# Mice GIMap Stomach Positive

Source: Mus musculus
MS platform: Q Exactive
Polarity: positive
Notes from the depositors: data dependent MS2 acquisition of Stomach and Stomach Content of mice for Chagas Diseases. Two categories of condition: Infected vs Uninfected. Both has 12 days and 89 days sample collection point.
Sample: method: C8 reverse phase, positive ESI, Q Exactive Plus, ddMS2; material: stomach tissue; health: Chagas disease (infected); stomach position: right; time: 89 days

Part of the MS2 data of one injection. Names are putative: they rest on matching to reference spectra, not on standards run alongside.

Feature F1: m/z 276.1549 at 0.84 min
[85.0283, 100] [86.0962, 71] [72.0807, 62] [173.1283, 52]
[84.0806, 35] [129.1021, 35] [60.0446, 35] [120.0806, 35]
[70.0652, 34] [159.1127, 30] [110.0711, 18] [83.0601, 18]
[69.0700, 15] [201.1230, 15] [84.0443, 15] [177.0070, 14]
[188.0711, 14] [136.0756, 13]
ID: Ion C11H22N3O5+, likely [M+H]+ of C11H21N3O5; structure open.
Assigned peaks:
- m/z 201.1230 C9H17N2O3+ loss of C2H5NO2
- m/z 173.1283 C8H17N2O2+ loss of C3H5NO3
- m/z 159.1127 C7H15N2O2+ loss of C4H7NO3
- m/z 136.0756 C8H10NO+ loss of C3H12N2O4
- m/z 129.1021 C6H13N2O+ loss of C5H9NO4
- m/z 120.0806 C8H10N+ loss of C3H12N2O5
- m/z 110.0711 C5H8N3+ loss of C6H14O5
- m/z 86.0962 C5H12N+ loss of C6H10N2O5
- m/z 85.0283 C4H5O2+ loss of C7H17N3O3
- m/z 84.0806 C5H10N+ loss of C6H12N2O5
- m/z 84.0443 C4H6NO+ loss of C7H16N2O4
- m/z 83.0601 C4H7N2+ loss of C7H15NO5
- m/z 72.0807 C4H10N+
- m/z 70.0652 C4H8N+
- m/z 69.0700 C5H9+
- m/z 60.0446 C2H6NO+

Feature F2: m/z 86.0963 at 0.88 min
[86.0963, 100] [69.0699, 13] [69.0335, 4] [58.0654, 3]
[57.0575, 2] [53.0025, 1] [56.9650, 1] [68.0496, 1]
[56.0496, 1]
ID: Ion formula C5H12N+; adduct and structure open. Possibly formed in the source.
Assigned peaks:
- m/z 86.0963 C5H12N+ (precursor)
- m/z 69.0699 C5H9+ loss of NH3
- m/z 58.0654 C3H8N+ loss of C2H4
- m/z 56.0496 C3H6N+ loss of C2H6

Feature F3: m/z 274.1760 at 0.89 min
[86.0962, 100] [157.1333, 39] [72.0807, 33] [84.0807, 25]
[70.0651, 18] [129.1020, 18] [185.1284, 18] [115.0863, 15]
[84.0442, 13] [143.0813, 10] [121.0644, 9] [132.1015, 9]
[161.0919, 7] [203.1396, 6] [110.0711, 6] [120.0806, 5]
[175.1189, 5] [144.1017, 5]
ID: Ion C12H24N3O4+, likely [M+H]+ of C12H23N3O4; structure open. Class: Polypeptides.
Chance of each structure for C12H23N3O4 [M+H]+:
- Ile-Ala-Ala, CCC(C)C(N)C(=O)NC(C)C(=O)NC(C)C(=O)O, p=0.15
- Leu-Ala-Ala, CC(C)CC(N)C(=O)NC(C)C(=O)NC(C)C(=O)O, p=0.11
- none of these, p=0.74
Assigned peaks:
- m/z 203.1396 C9H19N2O3+ loss of C3H5NO
- m/z 185.1284 C9H17N2O2+ loss of C3H7NO2
- m/z 161.0919 C6H13N2O3+ loss of C6H11NO
- m/z 157.1333 C8H17N2O+ loss of C4H7NO3
- m/z 144.1017 C7H14NO2+ loss of C5H10N2O2
- m/z 143.0813 C6H11N2O2+ loss of C6H13NO2
- m/z 132.1015 C6H14NO2+ loss of C6H10N2O2
- m/z 129.1020 C6H13N2O+ loss of C6H11NO3
- m/z 121.0644 C8H9O+ loss of C4H15N3O3
- m/z 120.0806 C8H10N+ loss of C4H14N2O4
- m/z 115.0863 C5H11N2O+ loss of C7H13NO3
- m/z 110.0711 C5H8N3+ loss of C7H16O4
- m/z 86.0962 C5H12N+ loss of C7H12N2O4
- m/z 84.0807 C5H10N+ loss of C7H14N2O4
- m/z 84.0442 C4H6NO+ loss of C8H18N2O3
- m/z 72.0807 C4H10N+
- m/z 70.0651 C4H8N+

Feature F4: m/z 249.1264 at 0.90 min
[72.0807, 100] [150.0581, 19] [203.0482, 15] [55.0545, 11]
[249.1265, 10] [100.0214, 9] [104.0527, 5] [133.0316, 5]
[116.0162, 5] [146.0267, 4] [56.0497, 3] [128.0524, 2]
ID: [M+H]+ of C10H20N2O3S; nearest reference CSCCC(NC(=O)C(N)C(C)C)C(=O)O, or a close isomer. Compound class: Carboxylic acids and derivatives.
Assigned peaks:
- m/z 249.1265 C10H21N2O3S+ (precursor)
- m/z 150.0581 C5H12NO2S+ loss of C5H9NO
- m/z 133.0316 C5H9O2S+ loss of C5H12N2O
- m/z 104.0527 C4H10NS+ loss of C6H11NO3
- m/z 72.0807 C4H10N+ loss of C6H11NO3S
- m/z 56.0497 C3H6N+ loss of C7H15NO3S
- m/z 55.0545 C4H7+ loss of C6H14N2O3S

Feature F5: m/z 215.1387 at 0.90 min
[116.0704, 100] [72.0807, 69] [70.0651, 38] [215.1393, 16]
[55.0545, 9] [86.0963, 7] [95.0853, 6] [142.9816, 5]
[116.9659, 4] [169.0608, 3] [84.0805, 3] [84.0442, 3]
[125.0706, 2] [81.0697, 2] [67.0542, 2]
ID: Level 2: Valylproline | C10H18N2O3 | [M+H]+ | CC(C)C(N)C(=O)N1CCCC1C(=O)O. Compound class: Organic acids and derivatives > Carboxylic acids and derivatives.
Assigned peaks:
- m/z 215.1393 C10H19N2O3+ (precursor)
- m/z 125.0706 C6H9N2O+ loss of C4H10O2
- m/z 116.0704 C5H10NO2+ (piece *N1CCCC1C(=O)O)
- m/z 86.0963 C5H12N+ loss of C5H7NO3
- m/z 84.0805 C5H10N+ loss of C5H9NO3
- m/z 84.0442 C4H6NO+ loss of C6H13NO2
- m/z 72.0807 C4H10N+ valine immonium
- m/z 70.0651 C4H8N+ pyrrolinium (proline/pyrrolidine immonium)
- m/z 55.0545 C4H7+ loss of C6H12N2O3

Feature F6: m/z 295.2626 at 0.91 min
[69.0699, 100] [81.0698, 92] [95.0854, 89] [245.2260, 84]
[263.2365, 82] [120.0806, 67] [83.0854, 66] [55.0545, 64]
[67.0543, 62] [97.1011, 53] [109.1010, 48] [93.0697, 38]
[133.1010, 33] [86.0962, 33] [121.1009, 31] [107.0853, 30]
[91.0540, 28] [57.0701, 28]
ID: Not annotated.

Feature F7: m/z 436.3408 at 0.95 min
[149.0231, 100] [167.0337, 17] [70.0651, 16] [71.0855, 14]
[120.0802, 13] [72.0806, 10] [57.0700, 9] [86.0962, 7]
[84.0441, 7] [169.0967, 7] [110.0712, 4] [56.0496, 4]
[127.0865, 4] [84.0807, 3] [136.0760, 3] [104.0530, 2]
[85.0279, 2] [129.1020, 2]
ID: Ion C26H46NO4+, likely [M+NH4]+ of C26H42O4; structure open. Class: Benzene and substituted derivatives.
Assigned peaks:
- m/z 167.0337 C8H7O4+
- m/z 149.0231 C8H5O3+
- m/z 71.0855 C5H11+
- m/z 57.0700 C4H9+

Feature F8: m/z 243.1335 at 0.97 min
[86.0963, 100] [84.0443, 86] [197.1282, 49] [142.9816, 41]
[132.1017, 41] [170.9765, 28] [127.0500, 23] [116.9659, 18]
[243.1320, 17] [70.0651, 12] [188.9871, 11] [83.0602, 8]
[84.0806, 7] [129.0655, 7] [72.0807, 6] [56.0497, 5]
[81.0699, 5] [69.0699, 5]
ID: Ion formula C11H19N2O4+; adduct and structure open.
Assigned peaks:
- m/z 243.1320 C11H19N2O4+ (precursor)
- m/z 197.1282 C10H17N2O2+ loss of CH2O2
- m/z 132.1017 C6H14NO2+ loss of C5H5NO2
- m/z 129.0655 C5H9N2O2+ loss of C6H10O2
- m/z 127.0500 C5H7N2O2+ loss of C6H12O2
- m/z 86.0963 C5H12N+ loss of C6H7NO4
- m/z 84.0806 C5H10N+ loss of C6H9NO4
- m/z 84.0443 C4H6NO+ loss of C7H13NO3
- m/z 83.0602 C4H7N2+ loss of C7H12O4
- m/z 81.0699 C6H9+ loss of C5H10N2O4
- m/z 72.0807 C4H10N+ loss of C7H9NO4
- m/z 70.0651 C4H8N+ loss of C7H11NO4
- m/z 69.0699 C5H9+ loss of C6H10N2O4
- m/z 56.0497 C3H6N+ loss of C8H13NO4

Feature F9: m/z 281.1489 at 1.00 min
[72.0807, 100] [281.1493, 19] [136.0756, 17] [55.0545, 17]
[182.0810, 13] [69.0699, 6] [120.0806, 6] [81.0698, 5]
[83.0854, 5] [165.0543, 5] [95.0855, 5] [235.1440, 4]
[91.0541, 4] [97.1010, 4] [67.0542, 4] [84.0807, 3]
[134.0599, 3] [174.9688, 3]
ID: Formula C14H20N2O4, ion [M+H]+. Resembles Val-Tyr (c1(CC(NC(=O)C(N)C(C)C)C(=O)O)ccc(O)cc1) but not peak for peak; possibly an isomer. Class: Carboxylic acids and derivatives.
Assigned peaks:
- m/z 281.1493 C14H21N2O4+ (precursor)
- m/z 235.1440 C13H19N2O2+ loss of CH2O2
- m/z 182.0810 C9H12NO3+ loss of C5H9NO
- m/z 165.0543 C9H9O3+ loss of C5H12N2O
- m/z 136.0756 C8H10NO+ loss of C6H11NO3
- m/z 91.0541 C7H7+ loss of C7H14N2O4
- m/z 72.0807 C4H10N+
- m/z 55.0545 C4H7+

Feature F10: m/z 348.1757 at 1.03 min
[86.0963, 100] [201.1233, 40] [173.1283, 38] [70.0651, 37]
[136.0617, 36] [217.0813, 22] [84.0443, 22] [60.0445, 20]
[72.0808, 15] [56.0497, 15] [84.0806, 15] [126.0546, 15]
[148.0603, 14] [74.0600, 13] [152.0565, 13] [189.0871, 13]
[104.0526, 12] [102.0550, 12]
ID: Ion C14H26N3O7+, likely [M+H]+ of C14H25N3O7; structure open. Class: Polypeptides.
Chance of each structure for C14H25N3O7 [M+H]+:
- Leu-Ser-Glu, CC(C)CC(N)C(=O)NC(CO)C(=O)NC(CCC(=O)O)C(=O)O, p=0.14
- none of these, p=0.86
Assigned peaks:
- m/z 217.0813 C8H13N2O5+ loss of C6H13NO2
- m/z 201.1233 C9H17N2O3+ loss of C5H9NO4
- m/z 189.0871 C7H13N2O4+ loss of C7H13NO3
- m/z 173.1283 C8H17N2O2+ loss of C6H9NO5
- m/z 148.0603 C5H10NO4+
- m/z 126.0546 C6H8NO2+
- m/z 102.0550 C4H8NO2+
- m/z 86.0963 C5H12N+
- m/z 84.0806 C5H10N+
- m/z 84.0443 C4H6NO+
- m/z 74.0600 C3H8NO+
- m/z 72.0808 C4H10N+
- m/z 70.0651 C4H8N+
- m/z 60.0445 C2H6NO+
- m/z 56.0497 C3H6N+

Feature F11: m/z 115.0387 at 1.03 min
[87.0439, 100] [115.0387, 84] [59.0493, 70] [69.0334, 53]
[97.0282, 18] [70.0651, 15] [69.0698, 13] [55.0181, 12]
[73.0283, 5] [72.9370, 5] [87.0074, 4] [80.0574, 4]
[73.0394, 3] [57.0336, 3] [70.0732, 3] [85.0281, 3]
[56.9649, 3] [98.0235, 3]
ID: The ion is best explained as C5H7O3+.
Assigned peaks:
- m/z 115.0387 C5H7O3+ (precursor)
- m/z 97.0282 C5H5O2+ loss of H2O
- m/z 87.0439 C4H7O2+ loss of CO
- m/z 87.0074 C3H3O3+ loss of C2H4
- m/z 73.0283 C3H5O2+ loss of C2H2O
- m/z 69.0334 C4H5O+ loss of CH2O2
- m/z 59.0493 C3H7O+ loss of C2O2
- m/z 55.0181 C3H3O+ loss of C2H4O2

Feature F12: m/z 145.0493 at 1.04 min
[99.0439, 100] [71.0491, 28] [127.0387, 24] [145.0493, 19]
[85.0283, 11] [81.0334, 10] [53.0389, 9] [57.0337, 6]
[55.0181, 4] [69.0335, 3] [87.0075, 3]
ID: Ion formula C6H9O4+; adduct and structure open.
Assigned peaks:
- m/z 145.0493 C6H9O4+ (precursor)
- m/z 127.0387 C6H7O3+ loss of H2O
- m/z 99.0439 C5H7O2+ loss of CH2O2
- m/z 85.0283 C4H5O2+ loss of C2H4O2
- m/z 81.0334 C5H5O+ loss of CH2O2 + H2O
- m/z 71.0491 C4H7O+ loss of C2H2O3
- m/z 57.0337 C3H5O+ loss of C3H4O3
- m/z 55.0181 C3H3O+ loss of C3H6O3
- m/z 53.0389 C4H5+ loss of C2H4O4

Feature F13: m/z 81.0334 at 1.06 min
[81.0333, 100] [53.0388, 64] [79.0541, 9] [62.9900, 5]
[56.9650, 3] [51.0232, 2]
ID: Ion formula C5H5O+; adduct and structure open.
Assigned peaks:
- m/z 81.0333 C5H5O+ (precursor)
- m/z 53.0388 C4H5+ loss of CO

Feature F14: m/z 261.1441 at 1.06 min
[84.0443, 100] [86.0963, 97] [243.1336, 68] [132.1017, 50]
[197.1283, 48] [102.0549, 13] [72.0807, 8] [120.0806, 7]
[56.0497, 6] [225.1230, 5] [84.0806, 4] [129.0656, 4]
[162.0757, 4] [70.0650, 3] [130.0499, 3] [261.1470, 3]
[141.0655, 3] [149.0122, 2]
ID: Ion C11H21N2O5+, likely [M+H]+ of C11H20N2O5; structure open. Class: Carboxylic acids and derivatives.
Chance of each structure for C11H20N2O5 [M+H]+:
- glutamylisoleucine, CCC(C)C(NC(=O)C(N)CCC(=O)O)C(=O)O, p=0.43
- Glu-Leu, CC(C)CC(NC(=O)C(N)CCC(=O)O)C(=O)O, p=0.03
- gamma-Glu-Ile, CCC(C)C(NC(=O)CCC(N)C(=O)O)C(=O)O, p=0.03
- none of these, p=0.51
Assigned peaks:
- m/z 261.1470 C11H21N2O5+ (precursor)
- m/z 243.1336 C11H19N2O4+ loss of H2O
- m/z 225.1230 C11H17N2O3+ loss of 2 H2O
- m/z 197.1283 C10H17N2O2+ loss of CH2O2 + H2O
- m/z 132.1017 C6H14NO2+ loss of C5H7NO3
- m/z 120.0806 C8H10N+ loss of C3H11NO5
- m/z 102.0549 C4H8NO2+ loss of C7H13NO3
- m/z 86.0963 C5H12N+ loss of C6H9NO5
- m/z 84.0806 C5H10N+ loss of C6H11NO5
- m/z 84.0443 C4H6NO+ loss of C7H15NO4
- m/z 72.0807 C4H10N+ loss of C7H11NO5
- m/z 56.0497 C3H6N+

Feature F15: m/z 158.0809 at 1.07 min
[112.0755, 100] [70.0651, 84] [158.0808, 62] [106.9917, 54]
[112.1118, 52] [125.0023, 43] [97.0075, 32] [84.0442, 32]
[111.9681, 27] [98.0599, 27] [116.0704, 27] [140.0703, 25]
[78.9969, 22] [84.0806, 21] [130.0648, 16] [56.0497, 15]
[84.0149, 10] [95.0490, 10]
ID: Ion formula C7H12NO3+; adduct and structure open.
Assigned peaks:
- m/z 158.0808 C7H12NO3+ (precursor)
- m/z 140.0703 C7H10NO2+ loss of H2O
- m/z 116.0704 C5H10NO2+ loss of C2H2O
- m/z 112.0755 C6H10NO+ loss of CH2O2
- m/z 98.0599 C5H8NO+ loss of C2H4O2
- m/z 95.0490 C6H7O+ loss of CH5NO2
- m/z 84.0806 C5H10N+ loss of C2H2O3
- m/z 84.0442 C4H6NO+ loss of C3H6O2
- m/z 70.0651 C4H8N+ loss of C3H4O3
- m/z 56.0497 C3H6N+ loss of C4H6O3

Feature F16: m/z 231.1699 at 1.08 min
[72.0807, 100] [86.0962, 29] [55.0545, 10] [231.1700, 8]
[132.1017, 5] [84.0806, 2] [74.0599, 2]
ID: ValylIsoleucine, C11H22N2O3, [M+H]+, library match (level 2). SMILES C(C)C(C)C(NC(=O)C(N)C(C)C)C(=O)O Regioisomers cannot be ruled out by MS2. Class: Organic acids and derivatives / Carboxylic acids and derivatives.
Assigned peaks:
- m/z 231.1700 C11H23N2O3+ (precursor)
- m/z 132.1017 C6H14NO2+ loss of C5H9NO
- m/z 86.0962 C5H12N+ loss of C6H11NO3
- m/z 84.0806 C5H10N+ loss of C6H13NO3
- m/z 74.0599 C3H8NO+ loss of C8H15NO2
- m/z 72.0807 C4H10N+ loss of C7H13NO3
- m/z 55.0545 C4H7+ loss of C7H16N2O3

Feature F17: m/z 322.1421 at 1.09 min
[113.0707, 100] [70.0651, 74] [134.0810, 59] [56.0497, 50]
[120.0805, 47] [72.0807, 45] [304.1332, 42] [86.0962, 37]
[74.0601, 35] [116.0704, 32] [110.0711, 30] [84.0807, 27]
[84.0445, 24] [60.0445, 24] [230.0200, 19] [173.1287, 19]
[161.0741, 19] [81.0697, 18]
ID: Ion C12H24N3O5S+, likely [M+H]+ of C12H23N3O5S; structure open. Class: Carboxylic acids and derivatives.
Chance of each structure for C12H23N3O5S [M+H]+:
- COC(=O)C(NC(=O)C(CCSC)NC(=O)CN)C(C)O (in silico), p=0.19
- none of these, p=0.81
Assigned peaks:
- m/z 304.1332 C12H22N3O4S+ loss of H2O
- m/z 173.1287 C8H17N2O2+ loss of C4H7NO3S
- m/z 161.0741 C6H13N2OS+ loss of C6H11NO4
- m/z 134.0810 C5H12NO3+ loss of C7H12N2O2S
- m/z 120.0805 C8H10N+
- m/z 116.0704 C5H10NO2+
- m/z 113.0707 C5H9N2O+
- m/z 110.0711 C5H8N3+
- m/z 86.0962 C5H12N+
- m/z 84.0807 C5H10N+
- m/z 84.0445 C4H6NO+
- m/z 81.0697 C6H9+
- m/z 74.0601 C3H8NO+
- m/z 72.0807 C4H10N+
- m/z 70.0651 C4H8N+
- m/z 60.0445 C2H6NO+
- m/z 56.0497 C3H6N+

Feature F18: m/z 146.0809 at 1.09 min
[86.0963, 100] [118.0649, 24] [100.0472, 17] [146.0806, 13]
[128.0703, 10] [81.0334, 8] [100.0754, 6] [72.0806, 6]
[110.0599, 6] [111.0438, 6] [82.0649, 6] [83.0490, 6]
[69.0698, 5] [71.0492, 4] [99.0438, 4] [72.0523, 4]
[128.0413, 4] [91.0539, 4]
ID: Ion formula probably C6H12NO3+.
Assigned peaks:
- m/z 146.0806 C6H12NO3+ (precursor)
- m/z 128.0703 C6H10NO2+ loss of H2O
- m/z 111.0438 C6H7O2+ loss of H2O + NH3
- m/z 110.0599 C6H8NO+ loss of 2 H2O
- m/z 100.0754 C5H10NO+ loss of CH2O2
- m/z 99.0438 C5H7O2+ loss of CH5NO
- m/z 83.0490 C5H7O+ loss of CH5NO2
- m/z 82.0649 C5H8N+ loss of CH2O2 + H2O
- m/z 81.0334 C5H5O+ loss of CH7NO2
- m/z 72.0806 C4H10N+ loss of C2H2O3
- m/z 71.0492 C4H7O+ loss of C2H5NO2
- m/z 69.0698 C5H9+ loss of CH3NO3

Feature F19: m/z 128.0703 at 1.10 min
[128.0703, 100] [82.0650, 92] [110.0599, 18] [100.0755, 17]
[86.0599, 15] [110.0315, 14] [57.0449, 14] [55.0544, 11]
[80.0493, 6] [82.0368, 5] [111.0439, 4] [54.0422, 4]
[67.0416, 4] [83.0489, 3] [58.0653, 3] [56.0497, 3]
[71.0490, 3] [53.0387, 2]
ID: Ion formula C6H10NO2+; adduct and structure open.
Assigned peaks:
- m/z 128.0703 C6H10NO2+ (precursor)
- m/z 111.0439 C6H7O2+ loss of NH3
- m/z 110.0599 C6H8NO+ loss of H2O
- m/z 100.0755 C5H10NO+ loss of CO
- m/z 86.0599 C4H8NO+ loss of C2H2O
- m/z 82.0650 C5H8N+ loss of CH2O2
- m/z 80.0493 C5H6N+ loss of CH4O2
- m/z 55.0544 C4H7+ loss of C2H3NO2

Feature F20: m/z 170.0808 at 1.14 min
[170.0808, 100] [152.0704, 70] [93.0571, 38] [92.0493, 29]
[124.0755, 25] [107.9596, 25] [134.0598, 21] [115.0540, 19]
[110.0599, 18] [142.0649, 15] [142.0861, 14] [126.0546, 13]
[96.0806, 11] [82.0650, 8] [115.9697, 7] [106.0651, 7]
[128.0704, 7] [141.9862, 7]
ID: Ion formula C8H12NO3+; adduct and structure open.
Assigned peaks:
- m/z 170.0808 C8H12NO3+ (precursor)
- m/z 152.0704 C8H10NO2+ loss of H2O
- m/z 142.0861 C7H12NO2+ loss of CO
- m/z 134.0598 C8H8NO+ loss of 2 H2O
- m/z 128.0704 C6H10NO2+ loss of C2H2O
- m/z 126.0546 C6H8NO2+ loss of C2H4O
- m/z 124.0755 C7H10NO+ loss of CH2O2
- m/z 110.0599 C6H8NO+ loss of C2H4O2
- m/z 106.0651 C7H8N+ loss of CH2O2 + H2O
- m/z 96.0806 C6H10N+ loss of C2H2O3
- m/z 93.0571 C6H7N+•
- m/z 92.0493 C6H6N+ loss of C2H6O3
- m/z 82.0650 C5H8N+ loss of C3H4O3
